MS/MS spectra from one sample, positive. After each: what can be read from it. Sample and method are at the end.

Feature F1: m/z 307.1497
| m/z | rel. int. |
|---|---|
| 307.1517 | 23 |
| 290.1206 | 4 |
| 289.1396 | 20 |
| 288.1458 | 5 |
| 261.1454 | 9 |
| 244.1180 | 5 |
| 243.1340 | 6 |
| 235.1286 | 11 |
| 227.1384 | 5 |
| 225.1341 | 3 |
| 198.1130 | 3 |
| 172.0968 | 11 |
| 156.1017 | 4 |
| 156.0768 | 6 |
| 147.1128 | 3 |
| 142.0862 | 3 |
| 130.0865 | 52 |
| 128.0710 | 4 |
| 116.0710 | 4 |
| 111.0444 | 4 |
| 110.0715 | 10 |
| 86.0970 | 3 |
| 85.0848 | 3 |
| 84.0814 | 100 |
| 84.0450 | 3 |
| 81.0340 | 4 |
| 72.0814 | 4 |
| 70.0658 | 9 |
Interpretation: C12H23N2O7+; most likely C12H22N2O7 as [M+H]+. No structure assigned. Likely class: Carboxylic acids and derivatives. It comes off at 0.3 min.
Annotated peaks: 70.0658 = C4H8N+ | 81.0340 = C5H5O+ | 84.0814 = C5H10N+ | 116.0710 = C5H10NO2+ | 128.0710 = C6H10NO2+ | 130.0865 = C6H12NO2+ | 172.0968 = C8H14NO3+ | 235.1286 = C9H19N2O5+ (C3H4O2 lost) | 243.1340 = C11H19N2O4+ (CH2O2 + H2O lost) | 244.1180 = C11H18NO5+ (CH5NO2 lost) | 261.1454 = C11H21N2O5+ (CH2O2 lost) | 289.1396 = C12H21N2O6+ (H2O lost) | 307.1517 = C12H23N2O7+ (precursor)

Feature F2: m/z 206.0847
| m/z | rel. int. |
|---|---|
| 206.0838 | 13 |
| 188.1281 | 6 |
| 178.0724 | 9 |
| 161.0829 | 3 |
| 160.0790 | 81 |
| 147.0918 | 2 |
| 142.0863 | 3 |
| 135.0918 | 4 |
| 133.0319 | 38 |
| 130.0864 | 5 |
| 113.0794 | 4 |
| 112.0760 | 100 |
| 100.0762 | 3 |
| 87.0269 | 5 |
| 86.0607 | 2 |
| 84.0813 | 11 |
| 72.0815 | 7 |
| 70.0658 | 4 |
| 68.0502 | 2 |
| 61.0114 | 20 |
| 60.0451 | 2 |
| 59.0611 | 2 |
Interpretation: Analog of Methionine (CSCCC(N)C(=O)O); mass difference +56.0262, +C3H4O. (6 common, 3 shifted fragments) That gives C8H15NO3S ([M+H]+). The formula is firmer than the structure. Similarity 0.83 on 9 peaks. It comes off at 0.4 min.
Annotated peaks: 61.0114 = C2H5S+ | 70.0658 = C4H8N+ | 87.0269 = C4H7S+ | 100.0762 = C5H10NO+ | 112.0760 = C6H10NO+ (C2H6O2S lost) | 133.0319 = C5H9O2S+ (C3H7NO lost) | 160.0790 = C7H14NOS+ (CH2O2 lost) | 206.0838 = C8H16NO3S+ (precursor)

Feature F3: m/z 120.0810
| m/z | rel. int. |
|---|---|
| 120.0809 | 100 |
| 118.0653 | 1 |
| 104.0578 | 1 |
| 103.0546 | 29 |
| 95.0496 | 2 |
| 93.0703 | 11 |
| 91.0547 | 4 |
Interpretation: Ion formula C8H10N+; adduct and structure open. It comes off at 0.5 min.
Annotated peaks: 91.0547 = C7H7+ (CH3N lost) | 93.0703 = C7H9+ (HCN lost) | 103.0546 = C8H7+ (NH3 lost) | 120.0809 = C8H10N+ (precursor)

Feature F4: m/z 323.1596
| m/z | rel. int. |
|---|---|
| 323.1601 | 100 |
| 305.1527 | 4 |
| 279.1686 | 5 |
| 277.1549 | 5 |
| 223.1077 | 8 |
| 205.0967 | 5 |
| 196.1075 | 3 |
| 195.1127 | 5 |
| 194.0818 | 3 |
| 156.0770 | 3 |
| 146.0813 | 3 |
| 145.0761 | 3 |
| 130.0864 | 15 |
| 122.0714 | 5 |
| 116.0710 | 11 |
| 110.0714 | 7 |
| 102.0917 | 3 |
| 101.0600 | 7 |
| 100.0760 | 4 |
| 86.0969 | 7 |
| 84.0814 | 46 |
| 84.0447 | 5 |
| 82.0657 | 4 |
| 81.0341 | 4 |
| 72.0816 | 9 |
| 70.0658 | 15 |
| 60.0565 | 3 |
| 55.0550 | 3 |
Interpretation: Ion formula C16H23N2O5+; adduct and structure open. It comes off at 0.5 min.
Possible structures for C16H24N2O6 [M+H-H2O]+ (probability): 0.30 Miridesap, O=C(O)C1CCCN1C(=O)CCCCC(=O)N1CCCC1C(=O)O | 0.70 none of these
Annotated peaks: 55.0550 = C4H7+ | 70.0658 = C4H8N+ | 72.0816 = C4H10N+ | 81.0341 = C5H5O+ | 82.0657 = C5H8N+ | 84.0447 = C4H6NO+ | 84.0814 = C5H10N+ | 86.0969 = C5H12N+ | 100.0760 = C5H10NO+ | 101.0600 = C5H9O2+ | 102.0917 = C5H12NO+ | 116.0710 = C5H10NO2+ | 130.0864 = C6H12NO2+ | 145.0761 = C9H9N2+ | 146.0813 = C6H12NO3+ | 194.0818 = C10H12NO3+ | 195.1127 = C10H15N2O2+ | 205.0967 = C11H13N2O2+ | 223.1077 = C11H15N2O3+ | 277.1549 = C15H21N2O3+ (CH2O2 lost) | 323.1601 = C16H23N2O5+ (precursor)

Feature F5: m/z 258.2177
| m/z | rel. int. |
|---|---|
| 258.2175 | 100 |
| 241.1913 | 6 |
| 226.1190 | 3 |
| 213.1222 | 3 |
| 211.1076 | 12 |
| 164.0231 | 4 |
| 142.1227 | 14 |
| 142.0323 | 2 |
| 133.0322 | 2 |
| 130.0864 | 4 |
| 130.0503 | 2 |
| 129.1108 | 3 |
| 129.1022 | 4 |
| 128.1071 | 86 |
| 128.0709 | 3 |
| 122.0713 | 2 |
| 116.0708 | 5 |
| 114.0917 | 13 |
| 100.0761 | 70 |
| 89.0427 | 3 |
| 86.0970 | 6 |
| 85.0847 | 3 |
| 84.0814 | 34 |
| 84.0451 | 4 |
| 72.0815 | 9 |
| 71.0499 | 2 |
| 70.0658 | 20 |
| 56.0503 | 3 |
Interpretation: Ion formula probably C13H28N3O2+. It comes off at 0.5 min.
Annotated peaks: 56.0503 = C3H6N+ | 70.0658 = C4H8N+ | 72.0815 = C4H10N+ | 84.0451 = C4H6NO+ | 84.0814 = C5H10N+ | 86.0970 = C5H12N+ | 100.0761 = C5H10NO+ | 114.0917 = C6H12NO+ | 116.0708 = C5H10NO2+ | 128.1071 = C7H14NO+ | 129.1022 = C6H13N2O+ | 130.0864 = C6H12NO2+ | 142.1227 = C8H16NO+ | 241.1913 = C13H25N2O2+ (NH3 lost) | 258.2175 = C13H28N3O2+ (precursor)

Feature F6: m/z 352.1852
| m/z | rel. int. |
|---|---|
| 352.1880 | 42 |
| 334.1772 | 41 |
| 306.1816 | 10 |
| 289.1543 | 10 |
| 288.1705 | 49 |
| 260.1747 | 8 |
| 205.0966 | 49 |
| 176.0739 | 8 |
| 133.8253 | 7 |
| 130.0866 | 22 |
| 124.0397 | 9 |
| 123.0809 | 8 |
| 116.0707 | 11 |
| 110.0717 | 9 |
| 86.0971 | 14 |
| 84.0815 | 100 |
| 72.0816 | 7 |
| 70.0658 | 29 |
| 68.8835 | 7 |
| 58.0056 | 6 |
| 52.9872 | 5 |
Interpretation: Ion formula C17H26N3O5+; adduct and structure open. It comes off at 0.7 min.
Annotated peaks: 70.0658 = C4H8N+ | 72.0816 = C4H10N+ | 84.0815 = C5H10N+ | 86.0971 = C5H12N+ | 110.0717 = C5H8N3+ | 116.0707 = C5H10NO2+ | 123.0809 = C8H11O+ | 124.0397 = C6H6NO2+ | 130.0866 = C6H12NO2+ | 205.0966 = C11H13N2O2+ | 288.1705 = C16H22N3O2+ (CH2O2 + H2O lost) | 289.1543 = C16H21N2O3+ (CH5NO2 lost) | 306.1816 = C16H24N3O3+ (CH2O2 lost) | 334.1772 = C17H24N3O4+ (H2O lost) | 352.1880 = C17H26N3O5+ (precursor)

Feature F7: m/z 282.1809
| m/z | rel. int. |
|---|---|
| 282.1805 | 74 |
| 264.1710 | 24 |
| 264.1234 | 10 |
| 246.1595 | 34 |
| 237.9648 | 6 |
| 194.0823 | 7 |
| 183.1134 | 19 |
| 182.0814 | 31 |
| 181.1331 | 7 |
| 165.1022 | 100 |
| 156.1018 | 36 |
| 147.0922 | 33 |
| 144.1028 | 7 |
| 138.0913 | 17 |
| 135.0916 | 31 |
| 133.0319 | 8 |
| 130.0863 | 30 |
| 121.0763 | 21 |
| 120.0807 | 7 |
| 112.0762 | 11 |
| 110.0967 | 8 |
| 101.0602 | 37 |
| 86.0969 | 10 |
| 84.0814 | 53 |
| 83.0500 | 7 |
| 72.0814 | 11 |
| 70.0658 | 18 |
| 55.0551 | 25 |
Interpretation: Ion formula C14H24N3O3+; adduct and structure open. It comes off at 0.8 min.
Annotated peaks: 55.0551 = C4H7+ | 70.0658 = C4H8N+ | 72.0814 = C4H10N+ | 83.0500 = C5H7O+ | 84.0814 = C5H10N+ | 86.0969 = C5H12N+ | 101.0602 = C5H9O2+ | 110.0967 = C7H12N+ | 112.0762 = C6H10NO+ | 120.0807 = C8H10N+ | 121.0763 = C7H9N2+ | 130.0863 = C6H12NO2+ | 135.0916 = C8H11N2+ | 138.0913 = C8H12NO+ | 144.1028 = C7H14NO2+ | 147.0922 = C9H11N2+ | 156.1018 = C8H14NO2+ | 165.1022 = C9H13N2O+ | 181.1331 = C10H17N2O+ | 182.0814 = C9H12NO3+ | 183.1134 = C9H15N2O2+ (C5H9NO lost) | 194.0823 = C10H12NO3+ (C4H12N2 lost) | 264.1710 = C14H22N3O2+ (H2O lost) | 282.1805 = C14H24N3O3+ (precursor)

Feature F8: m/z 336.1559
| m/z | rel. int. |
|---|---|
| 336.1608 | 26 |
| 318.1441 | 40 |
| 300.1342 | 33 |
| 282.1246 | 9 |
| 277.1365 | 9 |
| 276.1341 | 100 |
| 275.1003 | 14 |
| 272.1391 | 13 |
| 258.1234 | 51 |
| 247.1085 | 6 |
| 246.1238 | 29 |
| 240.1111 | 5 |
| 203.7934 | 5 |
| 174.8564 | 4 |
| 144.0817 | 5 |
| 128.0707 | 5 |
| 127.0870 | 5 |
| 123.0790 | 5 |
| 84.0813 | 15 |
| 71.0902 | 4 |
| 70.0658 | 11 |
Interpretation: C16H22N3O5+; most likely C16H21N3O5 as [M+H]+. No structure assigned. It comes off at 1.1 min.
Annotated peaks: 70.0658 = C4H8N+ | 84.0813 = C5H10N+ | 127.0870 = C6H11N2O+ | 128.0707 = C6H10NO2+ | 144.0817 = C10H10N+ | 246.1238 = C13H16N3O2+ (C3H6O3 lost) | 247.1085 = C13H15N2O3+ (C3H7NO2 lost) | 258.1234 = C14H16N3O2+ (C2H6O3 lost) | 272.1391 = C15H18N3O2+ (CH2O2 + H2O lost) | 276.1341 = C14H18N3O3+ (C2H4O2 lost) | 282.1246 = C16H16N3O2+ (3 H2O lost) | 300.1342 = C16H18N3O3+ (2 H2O lost)

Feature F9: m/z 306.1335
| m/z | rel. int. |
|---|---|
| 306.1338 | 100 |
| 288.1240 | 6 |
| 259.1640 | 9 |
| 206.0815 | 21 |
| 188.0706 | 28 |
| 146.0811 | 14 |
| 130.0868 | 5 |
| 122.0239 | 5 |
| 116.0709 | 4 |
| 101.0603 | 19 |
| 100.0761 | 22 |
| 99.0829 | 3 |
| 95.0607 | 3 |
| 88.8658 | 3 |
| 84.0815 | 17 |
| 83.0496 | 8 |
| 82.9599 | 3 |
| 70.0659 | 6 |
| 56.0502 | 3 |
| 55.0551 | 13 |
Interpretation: Ion formula probably C16H20NO5+. It comes off at 1.1 min.
Annotated peaks: 55.0551 = C4H7+ | 56.0502 = C3H6N+ | 70.0659 = C4H8N+ | 83.0496 = C5H7O+ | 84.0815 = C5H10N+ | 100.0761 = C5H10NO+ | 101.0603 = C5H9O2+ | 116.0709 = C5H10NO2+ | 122.0239 = C6H4NO2+ | 130.0868 = C6H12NO2+ | 146.0811 = C6H12NO3+ | 188.0706 = C11H10NO2+ | 206.0815 = C11H12NO3+ | 288.1240 = C16H18NO4+ (H2O lost) | 306.1338 = C16H20NO5+ (precursor)

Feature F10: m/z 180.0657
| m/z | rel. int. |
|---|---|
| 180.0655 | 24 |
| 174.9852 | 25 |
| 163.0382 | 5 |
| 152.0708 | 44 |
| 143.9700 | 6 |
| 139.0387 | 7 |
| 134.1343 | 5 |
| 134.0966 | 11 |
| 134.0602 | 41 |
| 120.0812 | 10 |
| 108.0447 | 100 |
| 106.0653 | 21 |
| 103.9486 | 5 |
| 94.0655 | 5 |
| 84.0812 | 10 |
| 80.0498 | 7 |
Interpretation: Ion formula C9H10NO3+; adduct and structure open. It comes off at 1.2 min.
Annotated peaks: 80.0498 = C5H6N+ | 94.0655 = C6H8N+ (C3H2O3 lost) | 106.0653 = C7H8N+ (C2H2O3 lost) | 108.0447 = C6H6NO+ (C3H4O2 lost) | 134.0602 = C8H8NO+ (CH2O2 lost) | 139.0387 = C7H7O3+ (C2H3N lost) | 152.0708 = C8H10NO2+ (CO lost) | 180.0655 = C9H10NO3+ (precursor)

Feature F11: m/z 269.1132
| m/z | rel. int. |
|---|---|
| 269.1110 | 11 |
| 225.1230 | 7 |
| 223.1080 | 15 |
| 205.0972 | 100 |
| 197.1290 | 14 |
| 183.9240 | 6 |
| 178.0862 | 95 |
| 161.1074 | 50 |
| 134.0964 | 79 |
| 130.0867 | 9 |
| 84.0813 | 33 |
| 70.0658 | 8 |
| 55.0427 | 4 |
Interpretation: C12H17N2O5+; most likely C12H16N2O5 as [M+H]+. No structure assigned. Likely class: Carboxylic acids and derivatives. It comes off at 1.8 min.
Possible structures for C12H16N2O5 [M+H]+ (probability): 0.18 NC(CCCCn1c(C=O)ccc1C(=O)O)C(=O)O (in silico) | 0.82 none of these
Annotated peaks: 70.0658 = C4H8N+ | 84.0813 = C5H10N+ | 130.0867 = C6H12NO2+ | 134.0964 = C9H12N+ | 161.1074 = C10H13N2+ | 178.0862 = C10H12NO2+ (C2H5NO3 lost) | 197.1290 = C10H17N2O2+ (C2O3 lost) | 205.0972 = C11H13N2O2+ (CH2O2 + H2O lost) | 223.1080 = C11H15N2O3+ (CH2O2 lost) | 225.1230 = C11H17N2O3+ (CO2 lost) | 269.1110 = C12H17N2O5+ (precursor)

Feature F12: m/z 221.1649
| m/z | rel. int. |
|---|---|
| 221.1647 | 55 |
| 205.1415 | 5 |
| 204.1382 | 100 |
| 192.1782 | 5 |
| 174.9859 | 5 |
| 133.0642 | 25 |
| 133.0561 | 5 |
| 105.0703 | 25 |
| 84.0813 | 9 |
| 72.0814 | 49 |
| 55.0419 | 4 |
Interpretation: C13H21N2O+; most likely C13H20N2O as [M+H]+. No structure assigned. It comes off at 1.9 min.
Annotated peaks: 72.0814 = C4H10N+ | 84.0813 = C5H10N+ | 105.0703 = C8H9+ | 133.0642 = C9H9O+ (C4H12N2 lost) | 204.1382 = C13H18NO+ (NH3 lost) | 221.1647 = C13H21N2O+ (precursor)

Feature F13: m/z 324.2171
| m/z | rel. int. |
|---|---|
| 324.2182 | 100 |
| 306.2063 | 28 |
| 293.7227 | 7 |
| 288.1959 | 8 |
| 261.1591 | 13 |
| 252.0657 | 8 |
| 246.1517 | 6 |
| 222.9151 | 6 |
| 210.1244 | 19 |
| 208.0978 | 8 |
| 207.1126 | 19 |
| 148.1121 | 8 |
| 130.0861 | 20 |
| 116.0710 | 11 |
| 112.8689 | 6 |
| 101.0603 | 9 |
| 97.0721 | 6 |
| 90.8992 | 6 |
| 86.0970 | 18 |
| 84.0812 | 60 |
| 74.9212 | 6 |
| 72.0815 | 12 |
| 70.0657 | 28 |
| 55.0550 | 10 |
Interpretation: Ion formula probably C18H30NO4+. It comes off at 2.0 min.
Annotated peaks: 55.0550 = C4H7+ | 70.0657 = C4H8N+ | 72.0815 = C4H10N+ | 84.0812 = C5H10N+ | 86.0970 = C5H12N+ | 101.0603 = C5H9O2+ | 116.0710 = C5H10NO2+ | 130.0861 = C6H12NO2+ | 148.1121 = C10H14N+ | 208.0978 = C11H14NO3+ | 288.1959 = C18H26NO2+ (2 H2O lost) | 306.2063 = C18H28NO3+ (H2O lost) | 324.2182 = C18H30NO4+ (precursor)

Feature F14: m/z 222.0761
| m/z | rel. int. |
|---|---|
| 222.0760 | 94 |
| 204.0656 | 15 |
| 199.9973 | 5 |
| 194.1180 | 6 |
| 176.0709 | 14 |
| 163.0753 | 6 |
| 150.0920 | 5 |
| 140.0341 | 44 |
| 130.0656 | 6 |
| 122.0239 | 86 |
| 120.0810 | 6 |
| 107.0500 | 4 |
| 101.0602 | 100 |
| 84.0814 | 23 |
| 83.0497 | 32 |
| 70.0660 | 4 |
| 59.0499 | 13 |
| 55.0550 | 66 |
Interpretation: Ion formula C11H12NO4+; adduct and structure open. Another ion of the same compound would help confirm this. It comes off at 2.3 min.
Annotated peaks: 55.0550 = C4H7+ | 59.0499 = C3H7O+ | 70.0660 = C4H8N+ | 83.0497 = C5H7O+ | 101.0602 = C5H9O2+ | 107.0500 = C7H7O+ | 120.0810 = C8H10N+ | 122.0239 = C6H4NO2+ | 130.0656 = C9H8N+ (C2H4O4 lost) | 140.0341 = C6H6NO3+ (C5H6O lost) | 150.0920 = C9H12NO+ (C2O3 lost) | 163.0753 = C10H11O2+ (CHNO2 lost) | 176.0709 = C10H10NO2+ (CH2O2 lost) | 204.0656 = C11H10NO3+ (H2O lost) | 222.0760 = C11H12NO4+ (precursor)

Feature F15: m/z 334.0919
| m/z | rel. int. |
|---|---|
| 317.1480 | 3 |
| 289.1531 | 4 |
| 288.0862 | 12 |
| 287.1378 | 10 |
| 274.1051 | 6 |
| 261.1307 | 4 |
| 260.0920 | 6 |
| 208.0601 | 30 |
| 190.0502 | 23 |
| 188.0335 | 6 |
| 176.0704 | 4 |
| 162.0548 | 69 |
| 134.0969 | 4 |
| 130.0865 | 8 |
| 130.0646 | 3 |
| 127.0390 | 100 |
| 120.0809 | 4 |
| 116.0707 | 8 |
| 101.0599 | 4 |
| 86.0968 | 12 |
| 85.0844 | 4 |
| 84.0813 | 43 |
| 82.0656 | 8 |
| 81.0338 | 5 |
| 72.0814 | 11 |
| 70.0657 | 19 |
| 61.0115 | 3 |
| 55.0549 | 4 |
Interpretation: Ion C16H16NO7+; neutral C16H15NO7, RDBE 10; structure open. It comes off at 2.3 min.
Annotated peaks: 70.0657 = C4H8N+ | 72.0814 = C4H10N+ | 81.0338 = C5H5O+ | 82.0656 = C5H8N+ | 84.0813 = C5H10N+ | 101.0599 = C5H9O2+ | 116.0707 = C5H10NO2+ | 127.0390 = C6H7O3+ | 162.0548 = C9H8NO2+ | 190.0502 = C10H8NO3+ | 208.0601 = C10H10NO4+ | 260.0920 = C14H14NO4+ (C2H2O3 lost)

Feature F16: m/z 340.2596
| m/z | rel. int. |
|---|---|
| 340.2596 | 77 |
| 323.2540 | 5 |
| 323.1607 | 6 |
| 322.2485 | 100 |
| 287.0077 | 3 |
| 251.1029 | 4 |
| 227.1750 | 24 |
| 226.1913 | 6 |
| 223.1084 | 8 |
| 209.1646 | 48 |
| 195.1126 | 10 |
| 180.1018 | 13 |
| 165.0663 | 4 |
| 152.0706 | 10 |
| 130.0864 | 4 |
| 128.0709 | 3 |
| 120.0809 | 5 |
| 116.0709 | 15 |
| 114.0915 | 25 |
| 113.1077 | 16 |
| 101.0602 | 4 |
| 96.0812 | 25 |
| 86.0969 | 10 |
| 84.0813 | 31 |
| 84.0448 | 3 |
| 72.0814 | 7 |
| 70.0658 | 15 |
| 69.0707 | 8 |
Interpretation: Ion formula C18H34N3O3+; adduct and structure open. It comes off at 2.5 min.
Annotated peaks: 69.0707 = C5H9+ | 70.0658 = C4H8N+ | 72.0814 = C4H10N+ | 84.0813 = C5H10N+ | 86.0969 = C5H12N+ | 96.0812 = C6H10N+ | 101.0602 = C5H9O2+ | 113.1077 = C6H13N2+ | 114.0915 = C6H12NO+ | 116.0709 = C5H10NO2+ | 120.0809 = C8H10N+ | 130.0864 = C6H12NO2+ | 152.0706 = C8H10NO2+ | 165.0663 = C8H9N2O2+ | 180.1018 = C10H14NO2+ | 195.1126 = C10H15N2O2+ | 209.1646 = C12H21N2O+ | 226.1913 = C12H24N3O+ | 227.1750 = C12H23N2O2+ | 322.2485 = C18H32N3O2+ (H2O lost) | 340.2596 = C18H34N3O3+ (precursor)

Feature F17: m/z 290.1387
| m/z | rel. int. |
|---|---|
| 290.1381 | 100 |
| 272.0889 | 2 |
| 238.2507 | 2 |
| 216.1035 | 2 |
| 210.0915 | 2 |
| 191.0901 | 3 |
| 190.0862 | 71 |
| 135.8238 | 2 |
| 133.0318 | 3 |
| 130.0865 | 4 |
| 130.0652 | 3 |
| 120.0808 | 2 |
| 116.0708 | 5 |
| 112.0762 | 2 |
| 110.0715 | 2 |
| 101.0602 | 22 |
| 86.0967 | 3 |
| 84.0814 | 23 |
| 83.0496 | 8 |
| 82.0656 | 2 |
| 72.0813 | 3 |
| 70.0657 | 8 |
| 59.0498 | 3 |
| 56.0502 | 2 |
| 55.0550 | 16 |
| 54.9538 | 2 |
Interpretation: Ion formula C16H20NO4+; adduct and structure open. It comes off at 2.5 min.
Annotated peaks: 55.0550 = C4H7+ | 59.0498 = C3H7O+ | 70.0657 = C4H8N+ | 72.0813 = C4H10N+ | 83.0496 = C5H7O+ | 84.0814 = C5H10N+ | 86.0967 = C5H12N+ | 101.0602 = C5H9O2+ | 116.0708 = C5H10NO2+ | 130.0652 = C9H8N+ | 130.0865 = C6H12NO2+ | 190.0862 = C11H12NO2+ | 290.1381 = C16H20NO4+ (precursor)

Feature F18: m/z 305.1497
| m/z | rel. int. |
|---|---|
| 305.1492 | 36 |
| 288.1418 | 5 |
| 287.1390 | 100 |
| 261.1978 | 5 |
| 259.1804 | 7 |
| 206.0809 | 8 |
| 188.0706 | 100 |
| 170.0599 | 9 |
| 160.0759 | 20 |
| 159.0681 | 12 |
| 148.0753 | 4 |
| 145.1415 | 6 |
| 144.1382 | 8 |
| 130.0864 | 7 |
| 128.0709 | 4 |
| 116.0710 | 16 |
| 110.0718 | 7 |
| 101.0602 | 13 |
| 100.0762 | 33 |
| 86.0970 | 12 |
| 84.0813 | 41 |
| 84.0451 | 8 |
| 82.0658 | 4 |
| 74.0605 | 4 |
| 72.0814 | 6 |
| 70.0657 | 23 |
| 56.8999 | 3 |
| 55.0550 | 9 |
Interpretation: C16H21N2O4+ fits the precursor and fragments; [M+H]+ of C16H20N2O4. Structure not assigned. It comes off at 2.5 min.
Annotated peaks: 55.0550 = C4H7+ | 70.0657 = C4H8N+ | 72.0814 = C4H10N+ | 74.0605 = C3H8NO+ | 82.0658 = C5H8N+ | 84.0451 = C4H6NO+ | 84.0813 = C5H10N+ | 86.0970 = C5H12N+ | 100.0762 = C5H10NO+ | 101.0602 = C5H9O2+ | 116.0710 = C5H10NO2+ | 128.0709 = C6H10NO2+ | 130.0864 = C6H12NO2+ | 148.0753 = C9H10NO+ | 159.0681 = C10H9NO+• | 160.0759 = C10H10NO+ | 170.0599 = C11H8NO+ | 188.0706 = C11H10NO2+ | 206.0809 = C11H12NO3+ (C5H9NO lost) | 287.1390 = C16H19N2O3+ (H2O lost) | 305.1492 = C16H21N2O4+ (precursor)

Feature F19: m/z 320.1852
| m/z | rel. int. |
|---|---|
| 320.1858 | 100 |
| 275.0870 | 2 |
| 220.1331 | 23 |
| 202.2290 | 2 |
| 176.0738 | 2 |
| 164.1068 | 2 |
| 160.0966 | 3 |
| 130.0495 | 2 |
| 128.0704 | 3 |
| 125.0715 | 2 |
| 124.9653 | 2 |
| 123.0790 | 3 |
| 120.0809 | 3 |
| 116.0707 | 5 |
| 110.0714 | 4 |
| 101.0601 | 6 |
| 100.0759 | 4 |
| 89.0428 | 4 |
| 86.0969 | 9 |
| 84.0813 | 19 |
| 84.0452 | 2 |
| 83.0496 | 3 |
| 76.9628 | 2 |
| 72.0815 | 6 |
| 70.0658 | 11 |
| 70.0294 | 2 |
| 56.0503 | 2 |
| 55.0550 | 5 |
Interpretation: Ion formula C18H26NO4+; adduct and structure open. It comes off at 2.5 min.
Annotated peaks: 55.0550 = C4H7+ | 56.0503 = C3H6N+ | 70.0294 = C3H4NO+ | 70.0658 = C4H8N+ | 72.0815 = C4H10N+ | 83.0496 = C5H7O+ | 84.0452 = C4H6NO+ | 84.0813 = C5H10N+ | 86.0969 = C5H12N+ | 100.0759 = C5H10NO+ | 101.0601 = C5H9O2+ | 116.0707 = C5H10NO2+ | 120.0809 = C8H10N+ | 128.0704 = C6H10NO2+ | 130.0495 = C5H8NO3+ | 160.0966 = C7H14NO3+ | 164.1068 = C10H14NO+ | 220.1331 = C13H18NO2+ | 320.1858 = C18H26NO4+ (precursor)

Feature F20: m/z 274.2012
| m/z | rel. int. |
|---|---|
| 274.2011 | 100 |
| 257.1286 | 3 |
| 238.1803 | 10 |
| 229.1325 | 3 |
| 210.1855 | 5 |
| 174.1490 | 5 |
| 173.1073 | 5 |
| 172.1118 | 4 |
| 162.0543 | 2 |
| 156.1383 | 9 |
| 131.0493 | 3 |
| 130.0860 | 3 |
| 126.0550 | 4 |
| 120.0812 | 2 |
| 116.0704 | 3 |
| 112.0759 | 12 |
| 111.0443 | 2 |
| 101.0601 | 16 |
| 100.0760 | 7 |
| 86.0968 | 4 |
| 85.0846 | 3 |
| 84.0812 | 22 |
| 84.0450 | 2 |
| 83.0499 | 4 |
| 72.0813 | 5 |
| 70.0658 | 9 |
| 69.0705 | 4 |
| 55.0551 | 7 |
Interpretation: C14H28NO4+; most likely C14H27NO4 as [M+H]+. No structure assigned. Likely class: Fatty Acyls. It comes off at 2.7 min.
Possible structures for C14H27NO4 [M+H]+ (probability): 0.19 O=C(O)CCCCCCCCNCCCCC(=O)O (in silico) | 0.81 none of these
Annotated peaks: 55.0551 = C4H7+ | 69.0705 = C5H9+ | 70.0658 = C4H8N+ | 72.0813 = C4H10N+ | 83.0499 = C5H7O+ | 84.0450 = C4H6NO+ | 84.0812 = C5H10N+ | 86.0968 = C5H12N+ | 100.0760 = C5H10NO+ | 101.0601 = C5H9O2+ | 111.0443 = C6H7O2+ | 112.0759 = C6H10NO+ | 116.0704 = C5H10NO2+ | 120.0812 = C8H10N+ | 126.0550 = C6H8NO2+ | 130.0860 = C6H12NO2+ | 131.0493 = C9H7O+ | 156.1383 = C9H18NO+ | 172.1118 = C12H14N+ | 174.1490 = C9H20NO2+ | 210.1855 = C13H24NO+ (CH2O2 + H2O lost) | 238.1803 = C14H24NO2+ (2 H2O lost) | 274.2011 = C14H28NO4+ (precursor)

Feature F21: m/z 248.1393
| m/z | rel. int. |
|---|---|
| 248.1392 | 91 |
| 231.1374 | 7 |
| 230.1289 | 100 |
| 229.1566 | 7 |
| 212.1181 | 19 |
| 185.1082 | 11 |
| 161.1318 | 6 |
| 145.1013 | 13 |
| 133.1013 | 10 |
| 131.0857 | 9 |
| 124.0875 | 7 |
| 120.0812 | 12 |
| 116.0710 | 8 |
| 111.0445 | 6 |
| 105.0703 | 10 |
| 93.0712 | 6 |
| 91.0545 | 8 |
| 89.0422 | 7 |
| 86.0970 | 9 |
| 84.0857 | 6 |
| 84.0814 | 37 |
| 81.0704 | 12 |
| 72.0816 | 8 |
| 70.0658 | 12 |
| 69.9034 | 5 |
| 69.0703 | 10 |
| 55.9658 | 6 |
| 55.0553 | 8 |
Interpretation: Ion formula probably C13H18N3O2+. It comes off at 2.8 min.
Annotated peaks: 55.0553 = C4H7+ | 69.0703 = C5H9+ | 70.0658 = C4H8N+ | 72.0816 = C4H10N+ | 81.0704 = C6H9+ | 84.0814 = C5H10N+ | 86.0970 = C5H12N+ | 91.0545 = C7H7+ | 105.0703 = C8H9+ | 111.0445 = C6H7O2+ | 116.0710 = C5H10NO2+ | 120.0812 = C8H10N+ | 124.0875 = C6H10N3+ | 131.0857 = C10H11+ | 133.1013 = C10H13+ | 145.1013 = C11H13+ | 185.1082 = C12H13N2+ (CH5NO2 lost) | 212.1181 = C13H14N3+ (2 H2O lost) | 230.1289 = C13H16N3O+ (H2O lost) | 248.1392 = C13H18N3O2+ (precursor)

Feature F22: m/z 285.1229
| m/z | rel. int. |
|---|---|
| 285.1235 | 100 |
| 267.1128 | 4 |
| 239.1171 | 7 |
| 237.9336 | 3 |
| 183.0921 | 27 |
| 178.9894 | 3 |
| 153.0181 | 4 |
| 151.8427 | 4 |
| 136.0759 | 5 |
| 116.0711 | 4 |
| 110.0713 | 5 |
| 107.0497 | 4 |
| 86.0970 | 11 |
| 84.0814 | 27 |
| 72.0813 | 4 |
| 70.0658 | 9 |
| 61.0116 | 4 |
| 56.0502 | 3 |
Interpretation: Ion formula probably C16H17N2O3+. It comes off at 2.8 min.
Annotated peaks: 56.0502 = C3H6N+ | 70.0658 = C4H8N+ | 72.0813 = C4H10N+ | 84.0814 = C5H10N+ | 107.0497 = C7H7O+ | 116.0711 = C5H10NO2+ | 136.0759 = C8H10NO+ | 183.0921 = C12H11N2+ | 267.1128 = C16H15N2O2+ (H2O lost) | 285.1235 = C16H17N2O3+ (precursor)

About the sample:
Species: Rattus norvegicus
MS platform: Q Exactive
Treatment: prebiotic diet (GOS and polydextrose)
Latitude and longitude as deposited: 42.06 N, 87.67 W
Material: feces
Method: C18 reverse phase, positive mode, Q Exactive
Extract: methanol-water methanol-water (1:1)
Time: time point 1
Strain: Sprague Dawley
Title: ONR Primary - Stool and Plasma
